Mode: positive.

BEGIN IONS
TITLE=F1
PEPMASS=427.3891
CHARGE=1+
86.1026 9
95.0848 11 C7H11+
116.8591 9
131.0018 8
138.0537 9 C7H8NO2+
151.1502 11
183.0798 8
282.9861 9
313.2673 8
324.3249 100 C21H42NO+
325.3269 23
326.3348 11
368.3018 9
373.0861 8
END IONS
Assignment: Likely formula C25H50N2O3 ([M+H]+, ion C25H51N2O3+). It comes off at 7.4 min.
Possible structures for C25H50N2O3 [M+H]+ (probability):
- carboxymethyl-dimethyl-[3-(octadecanoylamino)propyl]azanium, CCCCCCCCCCCCCCCCCC(=O)NCCC[N+](C)(C)CC(=O)[O-] (39%)
- CC(C)CCCCCCCCCCCCCCC(=O)NCCC[N+](C)(C)CC(=O)[O-] (8%)
- not listed (53%)

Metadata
Study organism: Homo sapiens
Instrument: maXis
Preparation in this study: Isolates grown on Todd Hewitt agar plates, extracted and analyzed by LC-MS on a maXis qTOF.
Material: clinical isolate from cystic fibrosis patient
Medium: Todd Hewitt agar
Dataset: CF Strains Todd Hewitt Agar
MassIVE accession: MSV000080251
